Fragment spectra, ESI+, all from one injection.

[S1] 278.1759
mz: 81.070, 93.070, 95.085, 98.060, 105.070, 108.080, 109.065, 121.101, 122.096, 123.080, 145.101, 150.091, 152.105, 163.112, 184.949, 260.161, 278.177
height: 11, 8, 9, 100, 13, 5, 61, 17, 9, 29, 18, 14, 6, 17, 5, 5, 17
Composition C16H24NO3+; not identified further. Confidence 0.99. Observed at 7.1 min.
Assigned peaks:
- 81.070 = C6H9+ loss of C10H15NO3
- 93.070 = C7H9+ loss of C9H15NO3
- 95.085 = C7H11+ loss of C9H13NO3
- 98.060 = C5H8NO+ loss of C11H16O2
- 105.070 = C8H9+ loss of C8H15NO3
- 108.080 = C7H10N+ loss of C9H14O3
- 109.065 = C7H9O+ loss of C9H15NO2
- 121.101 = C9H13+ loss of C7H11NO3
- 122.096 = C8H12N+ loss of C8H12O3
- 123.080 = C8H11O+ loss of C8H13NO2
- 145.101 = C11H13+ loss of C5H11NO3
- 150.091 = C9H12NO+ loss of C7H12O2
- 163.112 = C11H15O+ loss of C5H9NO2
- 278.177 = C16H24NO3+ precursor

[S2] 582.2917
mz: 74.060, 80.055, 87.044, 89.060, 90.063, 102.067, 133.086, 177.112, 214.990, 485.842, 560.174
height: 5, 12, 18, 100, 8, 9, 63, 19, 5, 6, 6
Composition C25H45KN5O8+; not identified further. This ion alone may not settle the call. Confidence 0.91. Observed at 6.1 min.
Assigned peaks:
- 74.060 = C3H8NO+
- 87.044 = C4H7O2+
- 89.060 = C4H9O2+
- 133.086 = C6H13O3+
- 177.112 = C8H17O4+

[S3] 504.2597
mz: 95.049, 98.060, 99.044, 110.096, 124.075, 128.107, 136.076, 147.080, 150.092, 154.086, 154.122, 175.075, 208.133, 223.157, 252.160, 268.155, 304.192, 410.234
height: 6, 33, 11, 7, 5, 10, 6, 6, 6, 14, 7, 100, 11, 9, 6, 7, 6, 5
Composition C27H38NO8+; not identified further. Confidence 0.94. Observed at 6.5 min.
Assigned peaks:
- 95.049 = C6H7O+
- 98.060 = C5H8NO+
- 99.044 = C5H7O2+
- 110.096 = C7H12N+
- 124.075 = C7H10NO+
- 128.107 = C7H14NO+
- 136.076 = C8H10NO+
- 147.080 = C10H11O+
- 150.092 = C9H12NO+
- 154.086 = C8H12NO2+
- 154.122 = C9H16NO+
- 175.075 = C11H11O2+
- 208.133 = C12H18NO2+
- 252.160 = C14H22NO3+
- 410.234 = C25H32NO4+ loss of C2H6O4

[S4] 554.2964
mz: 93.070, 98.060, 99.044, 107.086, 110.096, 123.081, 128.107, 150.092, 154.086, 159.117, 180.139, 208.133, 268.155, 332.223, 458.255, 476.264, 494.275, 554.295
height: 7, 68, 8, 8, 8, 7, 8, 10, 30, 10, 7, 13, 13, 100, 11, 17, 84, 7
Composition C28H44NO10+; not identified further. Confidence 0.99. Observed at 6.3 min.
Assigned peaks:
- 93.070 = C7H9+
- 98.060 = C5H8NO+
- 99.044 = C5H7O2+
- 107.086 = C8H11+
- 110.096 = C7H12N+
- 123.081 = C8H11O+
- 128.107 = C7H14NO+
- 150.092 = C9H12NO+
- 154.086 = C8H12NO2+
- 159.117 = C12H15+
- 180.139 = C11H18NO+
- 208.133 = C12H18NO2+
- 268.155 = C14H22NO4+
- 332.223 = C20H30NO3+
- 458.255 = C26H36NO6+ loss of C2H8O4
- 476.264 = C26H38NO7+ loss of C2H6O3
- 494.275 = C26H40NO8+ loss of C2H4O2
- 554.295 = C28H44NO10+ precursor

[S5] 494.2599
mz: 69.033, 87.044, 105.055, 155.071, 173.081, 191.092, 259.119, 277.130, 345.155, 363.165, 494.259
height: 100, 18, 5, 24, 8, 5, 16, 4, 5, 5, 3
C22H40NO11+; most likely C22H36O11 as [M+NH4]+. No structure assigned. Confidence 0.91. Observed at 6.9 min.
Assigned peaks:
- 69.033 = C4H5O+
- 87.044 = C4H7O2+
- 105.055 = C4H9O3+
- 155.071 = C8H11O3+
- 173.081 = C8H13O4+
- 191.092 = C8H15O5+
- 259.119 = C12H19O6+
- 345.155 = C16H25O8+ loss of C6H15NO3
- 363.165 = C16H27O9+ loss of C6H13NO2
- 494.259 = C22H40NO11+ precursor
Structure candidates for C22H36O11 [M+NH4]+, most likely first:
- CCOC(=O)CC(C)OC(=O)CC(C)OC(=O)CC(C)OC(=O)CC(C)OC(=O)CC(C)O (in silico) (0.22)
- something else (0.78)

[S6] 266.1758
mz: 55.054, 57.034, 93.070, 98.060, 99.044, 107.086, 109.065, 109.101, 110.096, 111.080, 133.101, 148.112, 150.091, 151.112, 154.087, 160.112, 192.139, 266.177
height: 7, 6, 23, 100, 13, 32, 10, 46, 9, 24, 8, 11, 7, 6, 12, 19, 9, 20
Composition C15H24NO3+; not identified further. Confidence 1.00. Observed at 6.5 min.
Assigned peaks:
- 55.054 = C4H7+
- 57.034 = C3H5O+
- 93.070 = C7H9+ loss of C8H15NO3
- 98.060 = C5H8NO+ loss of C10H16O2
- 99.044 = C5H7O2+ loss of C10H17NO
- 107.086 = C8H11+ loss of C7H13NO3
- 109.065 = C7H9O+ loss of C8H15NO2
- 109.101 = C8H13+ loss of C7H11NO3
- 110.096 = C7H12N+ loss of C8H12O3
- 111.080 = C7H11O+ loss of C8H13NO2
- 133.101 = C10H13+ loss of C5H11NO3
- 148.112 = C10H14N+ loss of C5H10O3
- 150.091 = C9H12NO+ loss of C6H12O2
- 151.112 = C10H15O+ loss of C5H9NO2
- 154.087 = C8H12NO2+ loss of C7H12O
- 160.112 = C11H14N+ loss of C4H10O3
- 266.177 = C15H24NO3+ precursor

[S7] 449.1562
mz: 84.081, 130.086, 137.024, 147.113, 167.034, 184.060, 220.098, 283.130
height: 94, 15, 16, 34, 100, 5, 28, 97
C21H25N2O9+; most likely C21H24N2O9 as [M+H]+. No structure assigned. Class: Benzene and substituted derivatives. Confidence 0.99. Observed at 6.1 min.
Assigned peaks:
- 84.081 = C5H10N+
- 130.086 = C6H12NO2+
- 137.024 = C7H5O3+
- 147.113 = C6H15N2O2+
- 167.034 = C8H7O4+
- 184.060 = C8H10NO4+
- 220.098 = C12H14NO3+

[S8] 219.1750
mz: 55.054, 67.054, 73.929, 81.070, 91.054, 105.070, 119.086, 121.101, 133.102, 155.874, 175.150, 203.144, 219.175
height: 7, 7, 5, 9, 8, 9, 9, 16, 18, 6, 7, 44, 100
Composition C15H23O+; not identified further. Class: Benzene and substituted derivatives. Confidence 1.00. Observed at 6.5 min.
Assigned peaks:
- 55.054 = C4H7+ loss of C11H16O
- 67.054 = C5H7+ loss of C10H16O
- 81.070 = C6H9+ loss of C9H14O
- 91.054 = C7H7+ loss of C8H16O
- 105.070 = C8H9+ loss of C7H14O
- 119.086 = C9H11+ loss of C6H12O
- 121.101 = C9H13+ loss of C6H10O
- 133.102 = C10H13+ loss of C5H10O
- 203.144 = C14H19O+ loss of CH4
- 219.175 = C15H23O+ precursor

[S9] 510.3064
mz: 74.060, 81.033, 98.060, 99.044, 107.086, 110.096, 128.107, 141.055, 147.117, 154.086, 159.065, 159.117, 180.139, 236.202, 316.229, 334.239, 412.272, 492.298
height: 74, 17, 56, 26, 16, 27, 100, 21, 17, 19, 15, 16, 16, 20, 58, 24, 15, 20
Composition C27H44NO8+; not identified further. Confidence 1.00. Observed at 6.5 min.
Assigned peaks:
- 74.060 = C3H8NO+
- 81.033 = C5H5O+
- 98.060 = C5H8NO+
- 99.044 = C5H7O2+
- 107.086 = C8H11+
- 110.096 = C7H12N+
- 128.107 = C7H14NO+
- 141.055 = C7H9O3+
- 147.117 = C11H15+
- 154.086 = C8H12NO2+
- 159.065 = C7H11O4+
- 159.117 = C12H15+
- 180.139 = C11H18NO+

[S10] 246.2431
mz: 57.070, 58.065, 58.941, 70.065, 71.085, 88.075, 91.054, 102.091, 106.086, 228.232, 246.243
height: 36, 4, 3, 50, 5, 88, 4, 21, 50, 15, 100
Composition C14H32NO2+; not identified further. Confidence 1.00. Observed at 7.0 min.
Assigned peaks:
- 57.070 = C4H9+ loss of C10H23NO2
- 71.085 = C5H11+ loss of C9H21NO2
- 228.232 = C14H30NO+ loss of H2O
- 246.243 = C14H32NO2+ precursor

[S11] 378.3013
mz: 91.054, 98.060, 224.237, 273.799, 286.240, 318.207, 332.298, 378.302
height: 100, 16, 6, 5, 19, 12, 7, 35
Composition C23H40NO3+; not identified further. Confidence 1.00. Observed at 6.9 min.
Assigned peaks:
- 91.054 = C7H7+
- 98.060 = C5H8NO+
- 224.237 = C15H30N+ loss of C8H10O3
- 378.302 = C23H40NO3+ precursor

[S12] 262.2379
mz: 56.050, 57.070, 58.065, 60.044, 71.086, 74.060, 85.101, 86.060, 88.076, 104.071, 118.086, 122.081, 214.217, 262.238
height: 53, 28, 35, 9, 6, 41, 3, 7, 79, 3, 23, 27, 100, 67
Composition C14H32NO3+; not identified further. Confidence 0.98. Observed at 7.1 min.
Assigned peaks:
- 56.050 = C3H6N+
- 57.070 = C4H9+
- 58.065 = C3H8N+
- 60.044 = C2H6NO+
- 71.086 = C5H11+ loss of C9H21NO3
- 74.060 = C3H8NO+ loss of C11H24O2
- 86.060 = C4H8NO+ loss of C10H24O2
- 88.076 = C4H10NO+ loss of C10H22O2
- 118.086 = C5H12NO2+ loss of C9H20O
- 122.081 = C4H12NO3+ loss of C10H20
- 214.217 = C13H28NO+ loss of CH4O2
- 262.238 = C14H32NO3+ precursor

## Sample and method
Organism or sample type: Burkholderia
Acquired on: Orbitrap ID-X
Sample metadata: medium: M9; extract: methanol pellet extraction; method: Orbitrap ID-X LC-MS/MS
Data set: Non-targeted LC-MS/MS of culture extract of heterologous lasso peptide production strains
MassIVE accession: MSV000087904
